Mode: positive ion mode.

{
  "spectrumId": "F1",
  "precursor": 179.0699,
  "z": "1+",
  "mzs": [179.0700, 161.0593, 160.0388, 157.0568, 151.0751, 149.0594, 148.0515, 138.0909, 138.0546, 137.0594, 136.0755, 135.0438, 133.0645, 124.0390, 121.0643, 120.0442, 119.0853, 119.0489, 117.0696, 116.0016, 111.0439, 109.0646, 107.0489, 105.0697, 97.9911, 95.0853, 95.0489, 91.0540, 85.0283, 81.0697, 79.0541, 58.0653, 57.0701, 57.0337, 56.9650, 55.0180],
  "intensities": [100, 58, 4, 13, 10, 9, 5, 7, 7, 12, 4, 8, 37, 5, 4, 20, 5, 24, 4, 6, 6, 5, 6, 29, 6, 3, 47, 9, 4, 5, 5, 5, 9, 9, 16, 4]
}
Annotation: Ion C10H11O3+, likely [M+H]+ of C10H10O3; structure open. Confidence 0.89. It comes off at 325 s.
Annotated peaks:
- 55.0180: C3H3O+
- 57.0337: C3H5O+
- 79.0541: C6H7+
- 81.0697: C6H9+
- 85.0283: C4H5O2+
- 91.0540: C7H7+
- 95.0489: C6H7O+
- 95.0853: C7H11+
- 105.0697: C8H9+
- 107.0489: C7H7O+
- 109.0646: C7H9O+
- 111.0439: C6H7O2+
- 117.0696: C9H9+
- 119.0489: C8H7O+
- 121.0643: C8H9O+
- 133.0645: C9H9O+
- 135.0438: C8H7O2+
- 137.0594: C8H9O2+
- 149.0594: C9H9O2+
- 151.0751: C9H11O2+
- 161.0593: C10H9O2+
- 179.0700: precursor

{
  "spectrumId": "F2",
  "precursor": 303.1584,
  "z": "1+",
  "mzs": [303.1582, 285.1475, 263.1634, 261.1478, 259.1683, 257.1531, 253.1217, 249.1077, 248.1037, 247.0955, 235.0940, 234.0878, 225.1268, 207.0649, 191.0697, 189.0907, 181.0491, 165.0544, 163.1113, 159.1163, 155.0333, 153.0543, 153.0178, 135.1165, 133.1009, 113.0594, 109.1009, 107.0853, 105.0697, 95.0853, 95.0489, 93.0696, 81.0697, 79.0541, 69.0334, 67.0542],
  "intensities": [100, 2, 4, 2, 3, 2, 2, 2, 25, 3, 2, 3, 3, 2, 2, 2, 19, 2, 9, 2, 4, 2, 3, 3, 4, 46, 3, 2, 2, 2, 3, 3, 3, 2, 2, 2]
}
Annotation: Composition C18H23O4+; not identified further. Confidence 0.98. It comes off at 327 s.
Annotated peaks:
- 67.0542: C5H7+
- 81.0697: C6H9+
- 93.0696: C7H9+
- 95.0489: C6H7O+
- 107.0853: C8H11+
- 109.1009: C8H13+
- 113.0594: C6H9O2+
- 133.1009: C10H13+
- 135.1165: C10H15+
- 153.0178: C7H5O4+
- 153.0543: C8H9O3+
- 155.0333: C7H7O4+
- 159.1163: C12H15+
- 163.1113: C11H15O+
- 181.0491: C9H9O4+
- 191.0697: C11H11O3+
- 207.0649: C11H11O4+
- 225.1268: C16H17O+
- 247.0955: C14H15O4+
- 248.1037: C14H16O4+•
- 257.1531: C17H21O2+
- 259.1683: C17H23O2+
- 261.1478: C16H21O3+
- 303.1582: precursor

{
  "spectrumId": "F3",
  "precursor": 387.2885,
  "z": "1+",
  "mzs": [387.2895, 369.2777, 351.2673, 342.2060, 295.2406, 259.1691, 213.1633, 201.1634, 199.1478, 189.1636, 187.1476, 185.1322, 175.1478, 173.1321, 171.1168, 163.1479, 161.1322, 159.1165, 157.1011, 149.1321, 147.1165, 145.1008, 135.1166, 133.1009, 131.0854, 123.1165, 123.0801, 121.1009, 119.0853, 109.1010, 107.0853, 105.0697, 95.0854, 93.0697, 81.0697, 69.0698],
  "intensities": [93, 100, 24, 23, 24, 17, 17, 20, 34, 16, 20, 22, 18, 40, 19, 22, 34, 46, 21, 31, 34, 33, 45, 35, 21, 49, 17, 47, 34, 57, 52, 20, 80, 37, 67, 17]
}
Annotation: Composition C25H39O3+; not identified further. Likely class: Prenol lipids. Confidence 1.00. It comes off at 329 s.
Annotated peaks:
- 69.0698: C5H9+
- 81.0697: C6H9+
- 93.0697: C7H9+
- 95.0854: C7H11+
- 105.0697: C8H9+
- 107.0853: C8H11+
- 109.1010: C8H13+
- 119.0853: C9H11+
- 121.1009: C9H13+
- 123.0801: C8H11O+
- 123.1165: C9H15+
- 131.0854: C10H11+
- 133.1009: C10H13+
- 135.1166: C10H15+
- 145.1008: C11H13+
- 147.1165: C11H15+
- 149.1321: C11H17+
- 157.1011: C12H13+
- 159.1165: C12H15+
- 161.1322: C12H17+
- 163.1479: C12H19+
- 171.1168: C13H15+
- 173.1321: C13H17+
- 175.1478: C13H19+
- 185.1322: C14H17+
- 187.1476: C14H19+
- 189.1636: C14H21+
- 199.1478: C15H19+
- 201.1634: C15H21+
- 213.1633: C16H21+
- 259.1691: C17H23O2+
- 295.2406: C22H31+
- 351.2673: C25H35O+
- 369.2777: C25H37O2+
- 387.2895: precursor

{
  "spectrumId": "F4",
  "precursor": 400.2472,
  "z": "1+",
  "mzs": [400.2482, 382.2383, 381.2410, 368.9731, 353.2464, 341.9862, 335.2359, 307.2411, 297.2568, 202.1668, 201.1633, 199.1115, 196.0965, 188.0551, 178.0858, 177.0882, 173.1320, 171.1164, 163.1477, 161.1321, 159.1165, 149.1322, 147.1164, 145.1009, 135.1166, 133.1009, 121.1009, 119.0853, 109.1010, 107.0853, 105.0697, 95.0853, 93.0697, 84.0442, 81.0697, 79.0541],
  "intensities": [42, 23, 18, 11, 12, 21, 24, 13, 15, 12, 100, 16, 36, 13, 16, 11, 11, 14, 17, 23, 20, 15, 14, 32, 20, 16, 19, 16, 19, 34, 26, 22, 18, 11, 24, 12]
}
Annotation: Composition C24H34NO4+; not identified further. Confidence 1.00. It comes off at 330 s.
Possible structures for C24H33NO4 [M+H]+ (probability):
- CC=CC=CC1C=CC2CC(C)CCC2C1(C)C(=O)C1C(=O)NC(C(C)O)C1=O (0.11)
- none of these (0.89)
Annotated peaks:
- 79.0541: C6H7+
- 81.0697: C6H9+
- 84.0442: C4H6NO+
- 93.0697: C7H9+
- 95.0853: C7H11+
- 105.0697: C8H9+
- 107.0853: C8H11+
- 109.1010: C8H13+
- 119.0853: C9H11+
- 121.1009: C9H13+
- 133.1009: C10H13+
- 135.1166: C10H15+
- 145.1009: C11H13+
- 147.1164: C11H15+
- 149.1322: C11H17+
- 159.1165: C12H15+
- 161.1321: C12H17+
- 163.1477: C12H19+
- 171.1164: C13H15+
- 173.1320: C13H17+
- 178.0858: C10H12NO2+
- 196.0965: C10H14NO3+
- 199.1115: C14H15O+
- 201.1633: C15H21+
- 297.2568: C22H33+
- 307.2411: C23H31+
- 382.2383: C24H32NO3+
- 400.2482: precursor

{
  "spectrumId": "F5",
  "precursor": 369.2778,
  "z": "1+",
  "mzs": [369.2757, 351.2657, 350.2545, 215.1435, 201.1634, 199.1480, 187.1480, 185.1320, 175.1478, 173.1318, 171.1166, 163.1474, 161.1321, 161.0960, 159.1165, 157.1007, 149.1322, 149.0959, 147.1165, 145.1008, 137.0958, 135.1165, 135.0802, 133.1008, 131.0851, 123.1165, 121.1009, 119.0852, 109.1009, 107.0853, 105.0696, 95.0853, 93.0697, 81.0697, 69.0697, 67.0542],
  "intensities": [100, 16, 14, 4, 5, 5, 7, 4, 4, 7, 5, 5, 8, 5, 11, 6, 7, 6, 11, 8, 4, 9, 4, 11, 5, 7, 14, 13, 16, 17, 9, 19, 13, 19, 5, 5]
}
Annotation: No confident match or formula. It comes off at 333 s.

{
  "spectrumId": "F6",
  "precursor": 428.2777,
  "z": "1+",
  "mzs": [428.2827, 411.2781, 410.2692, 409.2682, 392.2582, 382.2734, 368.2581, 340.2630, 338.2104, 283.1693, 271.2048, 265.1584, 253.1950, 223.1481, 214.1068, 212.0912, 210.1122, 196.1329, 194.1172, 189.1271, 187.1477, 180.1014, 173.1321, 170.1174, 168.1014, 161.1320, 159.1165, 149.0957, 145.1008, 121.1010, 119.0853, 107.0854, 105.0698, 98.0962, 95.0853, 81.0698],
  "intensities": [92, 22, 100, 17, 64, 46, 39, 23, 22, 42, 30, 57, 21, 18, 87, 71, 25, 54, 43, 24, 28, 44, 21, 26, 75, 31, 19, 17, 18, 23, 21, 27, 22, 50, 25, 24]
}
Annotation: Unassigned. It comes off at 335 s.

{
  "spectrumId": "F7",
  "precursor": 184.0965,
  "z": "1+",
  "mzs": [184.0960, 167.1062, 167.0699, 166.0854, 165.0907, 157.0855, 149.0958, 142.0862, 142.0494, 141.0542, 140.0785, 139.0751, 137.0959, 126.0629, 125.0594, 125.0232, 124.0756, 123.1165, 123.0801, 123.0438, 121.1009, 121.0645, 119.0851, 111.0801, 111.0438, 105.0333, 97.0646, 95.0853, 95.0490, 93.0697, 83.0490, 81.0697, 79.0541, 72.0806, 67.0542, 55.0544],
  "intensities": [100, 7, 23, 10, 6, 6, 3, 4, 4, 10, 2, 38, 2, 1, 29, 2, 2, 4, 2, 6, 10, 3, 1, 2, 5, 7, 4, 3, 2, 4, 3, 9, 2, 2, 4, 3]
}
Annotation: Ion C9H14NO3+, likely [M+H]+ of C9H13NO3; structure open. Confidence 0.93. It comes off at 335 s.
Possible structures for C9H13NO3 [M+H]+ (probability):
- 3-Aipta, CC(=O)C1=C(O)C(C(C)C)NC1=O (0.20)
- none of these (0.80)
Annotated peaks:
- 55.0544: C4H7+
- 67.0542: C5H7+
- 72.0806: C4H10N+
- 79.0541: C6H7+
- 81.0697: C6H9+
- 83.0490: C5H7O+
- 93.0697: C7H9+
- 95.0490: C6H7O+
- 95.0853: C7H11+
- 97.0646: C6H9O+
- 105.0333: C7H5O+
- 111.0438: C6H7O2+
- 111.0801: C7H11O+
- 121.0645: C8H9O+
- 123.0438: C7H7O2+
- 123.0801: C8H11O+
- 124.0756: C7H10NO+
- 125.0232: C6H5O3+
- 125.0594: C7H9O2+
- 139.0751: C8H11O2+
- 141.0542: C7H9O3+
- 142.0494: C6H8NO3+
- 142.0862: C7H12NO2+
- 157.0855: C8H13O3+
- 166.0854: C9H12NO2+
- 167.0699: C9H11O3+
- 184.0960: precursor

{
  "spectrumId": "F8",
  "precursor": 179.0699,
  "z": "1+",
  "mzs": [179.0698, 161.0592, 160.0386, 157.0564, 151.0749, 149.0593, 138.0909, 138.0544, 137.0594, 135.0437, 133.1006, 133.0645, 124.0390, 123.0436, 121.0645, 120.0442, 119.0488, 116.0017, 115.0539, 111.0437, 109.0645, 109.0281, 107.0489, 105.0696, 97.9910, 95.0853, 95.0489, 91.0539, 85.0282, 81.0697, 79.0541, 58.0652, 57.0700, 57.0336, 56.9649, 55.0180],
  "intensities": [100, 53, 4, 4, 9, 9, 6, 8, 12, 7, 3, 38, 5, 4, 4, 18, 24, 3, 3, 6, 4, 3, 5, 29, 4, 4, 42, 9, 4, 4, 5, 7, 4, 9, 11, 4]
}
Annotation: Ion C10H11O3+, likely [M+H]+ of C10H10O3; structure open. Confidence 0.89. It comes off at 336 s.
Annotated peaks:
- 55.0180: C3H3O+
- 57.0336: C3H5O+
- 79.0541: C6H7+
- 81.0697: C6H9+
- 85.0282: C4H5O2+
- 91.0539: C7H7+
- 95.0489: C6H7O+
- 95.0853: C7H11+
- 105.0696: C8H9+
- 107.0489: C7H7O+
- 109.0281: C6H5O2+
- 109.0645: C7H9O+
- 111.0437: C6H7O2+
- 115.0539: C9H7+
- 119.0488: C8H7O+
- 121.0645: C8H9O+
- 123.0436: C7H7O2+
- 133.0645: C9H9O+
- 135.0437: C8H7O2+
- 137.0594: C8H9O2+
- 149.0593: C9H9O2+
- 151.0749: C9H11O2+
- 161.0592: C10H9O2+
- 179.0698: precursor

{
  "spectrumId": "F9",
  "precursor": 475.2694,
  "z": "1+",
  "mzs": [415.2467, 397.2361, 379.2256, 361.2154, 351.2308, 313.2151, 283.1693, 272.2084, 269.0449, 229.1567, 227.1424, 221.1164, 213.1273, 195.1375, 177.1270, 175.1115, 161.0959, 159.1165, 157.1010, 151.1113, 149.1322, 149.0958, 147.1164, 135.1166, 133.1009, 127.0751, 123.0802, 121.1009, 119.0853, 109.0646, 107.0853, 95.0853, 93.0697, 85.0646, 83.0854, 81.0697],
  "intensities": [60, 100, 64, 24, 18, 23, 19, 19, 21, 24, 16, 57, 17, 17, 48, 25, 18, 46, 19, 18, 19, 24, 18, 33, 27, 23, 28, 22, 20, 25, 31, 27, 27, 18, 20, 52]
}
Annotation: Composition C27H39O7+; not identified further. Confidence 0.95. It comes off at 336 s.
Annotated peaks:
- 81.0697: C6H9+
- 83.0854: C6H11+
- 85.0646: C5H9O+
- 93.0697: C7H9+
- 95.0853: C7H11+
- 107.0853: C8H11+
- 109.0646: C7H9O+
- 119.0853: C9H11+
- 121.1009: C9H13+
- 123.0802: C8H11O+
- 127.0751: C7H11O2+
- 133.1009: C10H13+
- 135.1166: C10H15+
- 147.1164: C11H15+
- 149.0958: C10H13O+
- 149.1322: C11H17+
- 151.1113: C10H15O+
- 157.1010: C12H13+
- 159.1165: C12H15+
- 161.0959: C11H13O+
- 175.1115: C12H15O+
- 177.1270: C12H17O+
- 195.1375: C12H19O2+
- 213.1273: C15H17O+
- 221.1164: C13H17O3+
- 227.1424: C16H19O+
- 283.1693: C19H23O2+
- 313.2151: C21H29O2+
- 351.2308: C24H31O2+
- 361.2154: C25H29O2+
- 379.2256: C25H31O3+
- 397.2361: C25H33O4+
- 415.2467: C25H35O5+

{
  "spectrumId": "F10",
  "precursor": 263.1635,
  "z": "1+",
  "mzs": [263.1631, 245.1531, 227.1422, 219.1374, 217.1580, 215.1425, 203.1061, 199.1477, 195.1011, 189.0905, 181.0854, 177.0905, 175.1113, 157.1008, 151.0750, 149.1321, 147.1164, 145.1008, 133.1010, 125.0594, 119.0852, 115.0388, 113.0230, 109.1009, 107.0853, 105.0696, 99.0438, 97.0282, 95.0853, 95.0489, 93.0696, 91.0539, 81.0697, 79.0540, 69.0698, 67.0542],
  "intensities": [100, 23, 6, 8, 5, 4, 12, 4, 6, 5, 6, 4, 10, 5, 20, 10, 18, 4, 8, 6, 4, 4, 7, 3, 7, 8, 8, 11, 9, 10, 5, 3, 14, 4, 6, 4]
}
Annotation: Composition C16H23O3+; not identified further. Confidence 1.00. It comes off at 337 s.
Possible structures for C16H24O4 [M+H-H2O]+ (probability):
- CC1CCCC=CC2CC(O)CC2C(O)C=CC(=O)O1 (0.28)
- none of these (0.72)
Annotated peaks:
- 67.0542: C5H7+
- 69.0698: C5H9+
- 79.0540: C6H7+
- 81.0697: C6H9+
- 91.0539: C7H7+
- 93.0696: C7H9+
- 95.0489: C6H7O+
- 95.0853: C7H11+
- 97.0282: C5H5O2+
- 99.0438: C5H7O2+
- 105.0696: C8H9+
- 107.0853: C8H11+
- 109.1009: C8H13+
- 113.0230: C5H5O3+
- 115.0388: C5H7O3+
- 119.0852: C9H11+
- 125.0594: C7H9O2+
- 133.1010: C10H13+
- 145.1008: C11H13+
- 147.1164: C11H15+
- 149.1321: C11H17+
- 151.0750: C9H11O2+
- 157.1008: C12H13+
- 175.1113: C12H15O+
- 177.0905: C11H13O2+
- 181.0854: C10H13O3+
- 189.0905: C12H13O2+
- 195.1011: C11H15O3+
- 199.1477: C15H19+
- 203.1061: C13H15O2+
- 215.1425: C15H19O+
- 217.1580: C15H21O+
- 219.1374: C14H19O2+
- 227.1422: C16H19O+
- 245.1531: C16H21O2+
- 263.1631: precursor

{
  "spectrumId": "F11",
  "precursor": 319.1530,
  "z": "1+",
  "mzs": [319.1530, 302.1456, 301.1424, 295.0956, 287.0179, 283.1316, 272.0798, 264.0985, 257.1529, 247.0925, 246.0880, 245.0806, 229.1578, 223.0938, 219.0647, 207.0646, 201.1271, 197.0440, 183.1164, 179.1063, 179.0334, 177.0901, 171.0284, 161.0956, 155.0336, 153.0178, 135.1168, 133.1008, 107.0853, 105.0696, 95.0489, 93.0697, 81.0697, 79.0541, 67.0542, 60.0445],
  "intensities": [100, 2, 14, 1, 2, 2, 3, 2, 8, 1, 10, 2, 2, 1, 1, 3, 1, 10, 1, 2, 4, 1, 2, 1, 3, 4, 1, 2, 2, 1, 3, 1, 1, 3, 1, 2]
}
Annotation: Ion C18H23O5+, likely [M+H]+ of C18H22O5; structure open. Confidence 0.91. It comes off at 337 s.
Annotated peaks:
- 67.0542: C5H7+
- 79.0541: C6H7+
- 81.0697: C6H9+
- 93.0697: C7H9+
- 95.0489: C6H7O+
- 105.0696: C8H9+
- 107.0853: C8H11+
- 133.1008: C10H13+
- 135.1168: C10H15+
- 153.0178: C7H5O4+
- 155.0336: C7H7O4+
- 161.0956: C11H13O+
- 171.0284: C7H7O5+
- 177.0901: C11H13O2+
- 179.0334: C9H7O4+
- 179.1063: C11H15O2+
- 183.1164: C14H15+
- 197.0440: C9H9O5+
- 201.1271: C14H17O+
- 207.0646: C11H11O4+
- 219.0647: C12H11O4+
- 229.1578: C16H21O+
- 245.0806: C14H13O4+
- 246.0880: C14H14O4+•
- 257.1529: C17H21O2+
- 264.0985: C14H16O5+•
- 283.1316: C18H19O3+
- 301.1424: C18H21O4+
- 319.1530: precursor

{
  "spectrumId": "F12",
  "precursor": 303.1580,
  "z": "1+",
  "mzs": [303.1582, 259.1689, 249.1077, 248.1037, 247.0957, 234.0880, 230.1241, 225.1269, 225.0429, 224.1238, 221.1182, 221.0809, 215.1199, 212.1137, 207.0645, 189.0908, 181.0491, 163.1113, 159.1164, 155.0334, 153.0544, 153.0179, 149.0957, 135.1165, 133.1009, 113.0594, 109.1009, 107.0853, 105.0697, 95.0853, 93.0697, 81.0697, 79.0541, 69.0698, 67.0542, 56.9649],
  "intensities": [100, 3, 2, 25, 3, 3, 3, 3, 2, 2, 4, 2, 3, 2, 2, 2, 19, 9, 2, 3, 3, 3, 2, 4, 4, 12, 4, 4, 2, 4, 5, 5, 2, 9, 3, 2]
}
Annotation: Best ion formula, uncertain: C18H23O4+. Confidence 0.84. It comes off at 338 s.
Annotated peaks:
- 67.0542: C5H7+
- 69.0698: C5H9+
- 79.0541: C6H7+
- 81.0697: C6H9+
- 93.0697: C7H9+
- 95.0853: C7H11+
- 105.0697: C8H9+
- 107.0853: C8H11+
- 109.1009: C8H13+
- 113.0594: C6H9O2+
- 133.1009: C10H13+
- 135.1165: C10H15+
- 149.0957: C10H13O+
- 153.0179: C7H5O4+
- 153.0544: C8H9O3+
- 155.0334: C7H7O4+
- 159.1164: C12H15+
- 163.1113: C11H15O+
- 181.0491: C9H9O4+
- 189.0908: C12H13O2+
- 207.0645: C11H11O4+
- 221.0809: C12H13O4+
- 225.1269: C16H17O+
- 234.0880: C13H14O4+•
- 247.0957: C14H15O4+
- 248.1037: C14H16O4+•
- 259.1689: C17H23O2+
- 303.1582: precursor

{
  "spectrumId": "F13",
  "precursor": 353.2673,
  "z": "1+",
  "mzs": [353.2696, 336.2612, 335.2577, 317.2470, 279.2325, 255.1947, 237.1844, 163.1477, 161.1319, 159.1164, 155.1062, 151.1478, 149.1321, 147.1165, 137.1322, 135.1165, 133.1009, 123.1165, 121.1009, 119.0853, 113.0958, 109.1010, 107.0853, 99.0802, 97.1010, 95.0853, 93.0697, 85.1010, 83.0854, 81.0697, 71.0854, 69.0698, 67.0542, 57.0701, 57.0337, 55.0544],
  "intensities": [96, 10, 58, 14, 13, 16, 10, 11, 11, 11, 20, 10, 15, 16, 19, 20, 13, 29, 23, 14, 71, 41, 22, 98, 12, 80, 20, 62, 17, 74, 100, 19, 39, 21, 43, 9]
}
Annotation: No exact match. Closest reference: FA 18:1;O2 ([M+H-H2O]+ 297.2424), shifted by +56.0262 (+C3H4O). That gives C21H37O4+. The scaffold is a hypothesis. It comes off at 340 s.
Annotated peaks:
- 55.0544: C4H7+
- 57.0701: C4H9+
- 67.0542: C5H7+
- 69.0698: C5H9+
- 71.0854: C5H11+
- 81.0697: C6H9+
- 83.0854: C6H11+
- 85.1010: C6H13+
- 93.0697: C7H9+
- 95.0853: C7H11+
- 97.1010: C7H13+
- 99.0802: C6H11O+
- 107.0853: C8H11+
- 109.1010: C8H13+
- 113.0958: C7H13O+
- 119.0853: C9H11+
- 121.1009: C9H13+
- 123.1165: C9H15+
- 133.1009: C10H13+
- 135.1165: C10H15+
- 137.1322: C10H17+
- 147.1165: C11H15+
- 149.1321: C11H17+
- 151.1478: C11H19+
- 155.1062: C9H15O2+
- 159.1164: C12H15+
- 161.1319: C12H17+
- 163.1477: C12H19+
- 237.1844: C15H25O2+
- 317.2470: C21H33O2+
- 335.2577: C21H35O3+
- 353.2696: precursor

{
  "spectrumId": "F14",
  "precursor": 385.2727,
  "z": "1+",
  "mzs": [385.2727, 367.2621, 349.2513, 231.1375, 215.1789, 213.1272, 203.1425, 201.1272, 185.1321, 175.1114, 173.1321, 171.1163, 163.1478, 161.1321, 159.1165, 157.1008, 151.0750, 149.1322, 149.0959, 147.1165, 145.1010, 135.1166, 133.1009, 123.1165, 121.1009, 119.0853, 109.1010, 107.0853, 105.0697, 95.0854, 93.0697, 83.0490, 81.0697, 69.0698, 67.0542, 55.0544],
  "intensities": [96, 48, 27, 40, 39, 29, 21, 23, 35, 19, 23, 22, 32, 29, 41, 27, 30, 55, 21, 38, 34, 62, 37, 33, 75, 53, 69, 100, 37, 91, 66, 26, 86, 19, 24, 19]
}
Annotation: Composition C25H37O3+; not identified further. Likely class: Prenol lipids. Confidence 1.00. It comes off at 342 s.
Annotated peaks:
- 55.0544: C4H7+
- 67.0542: C5H7+
- 69.0698: C5H9+
- 81.0697: C6H9+
- 83.0490: C5H7O+
- 93.0697: C7H9+
- 95.0854: C7H11+
- 105.0697: C8H9+
- 107.0853: C8H11+
- 109.1010: C8H13+
- 119.0853: C9H11+
- 121.1009: C9H13+
- 123.1165: C9H15+
- 133.1009: C10H13+
- 135.1166: C10H15+
- 145.1010: C11H13+
- 147.1165: C11H15+
- 149.0959: C10H13O+
- 149.1322: C11H17+
- 151.0750: C9H11O2+
- 157.1008: C12H13+
- 159.1165: C12H15+
- 161.1321: C12H17+
- 163.1478: C12H19+
- 171.1163: C13H15+
- 173.1321: C13H17+
- 175.1114: C12H15O+
- 185.1321: C14H17+
- 201.1272: C14H17O+
- 203.1425: C14H19O+
- 213.1272: C15H17O+
- 215.1789: C16H23+
- 231.1375: C15H19O2+
- 349.2513: C25H33O+
- 367.2621: C25H35O2+
- 385.2727: precursor

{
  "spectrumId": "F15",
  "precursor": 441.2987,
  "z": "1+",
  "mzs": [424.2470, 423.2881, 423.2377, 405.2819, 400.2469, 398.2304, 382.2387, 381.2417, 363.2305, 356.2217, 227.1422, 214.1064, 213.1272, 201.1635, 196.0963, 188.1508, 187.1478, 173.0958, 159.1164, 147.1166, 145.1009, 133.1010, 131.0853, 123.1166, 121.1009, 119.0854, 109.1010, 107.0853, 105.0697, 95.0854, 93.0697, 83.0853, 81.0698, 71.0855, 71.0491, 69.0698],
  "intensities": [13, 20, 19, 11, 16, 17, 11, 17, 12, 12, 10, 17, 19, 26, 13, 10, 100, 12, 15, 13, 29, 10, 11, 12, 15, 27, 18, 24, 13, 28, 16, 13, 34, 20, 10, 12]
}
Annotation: Best ion formula, uncertain: C28H41O4+. Confidence 0.69. It comes off at 342 s.
Annotated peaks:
- 69.0698: C5H9+
- 71.0491: C4H7O+
- 71.0855: C5H11+
- 81.0698: C6H9+
- 83.0853: C6H11+
- 93.0697: C7H9+
- 95.0854: C7H11+
- 105.0697: C8H9+
- 107.0853: C8H11+
- 109.1010: C8H13+
- 119.0854: C9H11+
- 121.1009: C9H13+
- 123.1166: C9H15+
- 131.0853: C10H11+
- 133.1010: C10H13+
- 145.1009: C11H13+
- 147.1166: C11H15+
- 159.1164: C12H15+
- 173.0958: C12H13O+
- 187.1478: C14H19+
- 201.1635: C15H21+
- 213.1272: C15H17O+
- 227.1422: C16H19O+
- 363.2305: C25H31O2+
- 381.2417: C25H33O3+
- 423.2881: C28H39O3+

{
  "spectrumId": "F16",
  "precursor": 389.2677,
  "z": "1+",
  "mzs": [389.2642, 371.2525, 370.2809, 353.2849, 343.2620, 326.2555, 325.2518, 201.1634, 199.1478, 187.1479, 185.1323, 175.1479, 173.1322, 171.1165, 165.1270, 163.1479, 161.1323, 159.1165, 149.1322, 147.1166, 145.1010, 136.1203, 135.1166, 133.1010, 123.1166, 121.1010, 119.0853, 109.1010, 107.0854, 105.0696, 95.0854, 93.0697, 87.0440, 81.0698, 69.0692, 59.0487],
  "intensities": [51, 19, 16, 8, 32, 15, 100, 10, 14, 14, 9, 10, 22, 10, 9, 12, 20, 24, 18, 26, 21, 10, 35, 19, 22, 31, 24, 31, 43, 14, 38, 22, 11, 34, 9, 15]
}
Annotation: No annotation. It comes off at 342 s.

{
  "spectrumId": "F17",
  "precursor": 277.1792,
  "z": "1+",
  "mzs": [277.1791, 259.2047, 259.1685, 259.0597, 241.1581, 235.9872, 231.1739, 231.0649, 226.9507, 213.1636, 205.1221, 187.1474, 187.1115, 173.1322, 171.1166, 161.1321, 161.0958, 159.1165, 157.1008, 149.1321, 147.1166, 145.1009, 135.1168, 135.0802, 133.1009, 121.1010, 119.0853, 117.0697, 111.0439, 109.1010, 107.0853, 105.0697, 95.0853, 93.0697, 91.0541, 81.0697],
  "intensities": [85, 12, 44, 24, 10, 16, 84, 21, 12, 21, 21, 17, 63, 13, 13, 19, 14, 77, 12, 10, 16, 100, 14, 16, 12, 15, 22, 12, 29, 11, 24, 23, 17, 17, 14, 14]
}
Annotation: Composition C17H25O3+; not identified further. Confidence 0.99. It comes off at 343 s.
Annotated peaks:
- 81.0697: C6H9+
- 91.0541: C7H7+
- 93.0697: C7H9+
- 95.0853: C7H11+
- 105.0697: C8H9+
- 107.0853: C8H11+
- 109.1010: C8H13+
- 111.0439: C6H7O2+
- 117.0697: C9H9+
- 119.0853: C9H11+
- 121.1010: C9H13+
- 133.1009: C10H13+
- 135.0802: C9H11O+
- 135.1168: C10H15+
- 145.1009: C11H13+
- 147.1166: C11H15+
- 149.1321: C11H17+
- 157.1008: C12H13+
- 159.1165: C12H15+
- 161.0958: C11H13O+
- 161.1321: C12H17+
- 171.1166: C13H15+
- 173.1322: C13H17+
- 187.1115: C13H15O+
- 187.1474: C14H19+
- 205.1221: C13H17O2+
- 213.1636: C16H21+
- 231.1739: C16H23O+
- 241.1581: C17H21O+
- 259.1685: C17H23O2+
- 277.1791: precursor

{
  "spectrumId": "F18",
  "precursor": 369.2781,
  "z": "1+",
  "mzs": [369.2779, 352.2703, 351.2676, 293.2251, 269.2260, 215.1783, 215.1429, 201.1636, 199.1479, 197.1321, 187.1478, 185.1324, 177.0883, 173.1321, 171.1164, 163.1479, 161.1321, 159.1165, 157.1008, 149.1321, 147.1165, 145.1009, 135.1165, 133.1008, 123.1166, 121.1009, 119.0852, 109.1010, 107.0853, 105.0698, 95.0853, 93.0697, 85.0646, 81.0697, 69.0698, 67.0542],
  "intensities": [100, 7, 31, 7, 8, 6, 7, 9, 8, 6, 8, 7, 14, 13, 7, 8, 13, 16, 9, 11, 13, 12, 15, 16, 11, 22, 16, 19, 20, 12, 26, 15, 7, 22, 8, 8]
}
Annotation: Composition C25H37O2+; not identified further. Confidence 1.00. It comes off at 344 s.
Annotated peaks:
- 67.0542: C5H7+
- 69.0698: C5H9+
- 81.0697: C6H9+
- 85.0646: C5H9O+
- 93.0697: C7H9+
- 95.0853: C7H11+
- 105.0698: C8H9+
- 107.0853: C8H11+
- 109.1010: C8H13+
- 119.0852: C9H11+
- 121.1009: C9H13+
- 123.1166: C9H15+
- 133.1008: C10H13+
- 135.1165: C10H15+
- 145.1009: C11H13+
- 147.1165: C11H15+
- 149.1321: C11H17+
- 157.1008: C12H13+
- 159.1165: C12H15+
- 161.1321: C12H17+
- 163.1479: C12H19+
- 171.1164: C13H15+
- 173.1321: C13H17+
- 185.1324: C14H17+
- 187.1478: C14H19+
- 197.1321: C15H17+
- 199.1479: C15H19+
- 201.1636: C15H21+
- 215.1429: C15H19O+
- 215.1783: C16H23+
- 269.2260: C20H29+
- 293.2251: C22H29+
- 351.2676: C25H35O+
- 369.2779: precursor

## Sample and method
Species: Alternaria
Mass spectrometer: Q Exactive
Preparation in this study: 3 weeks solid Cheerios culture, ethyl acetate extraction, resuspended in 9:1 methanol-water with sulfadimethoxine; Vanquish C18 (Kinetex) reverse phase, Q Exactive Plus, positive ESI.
Material: fungal culture extract
Extract: ethyl acetate
Method: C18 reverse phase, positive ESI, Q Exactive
Time: 3 weeks
Title: Chemical and Genetic Fungal Diversity
Tags: LCMS, ALTERNARIA
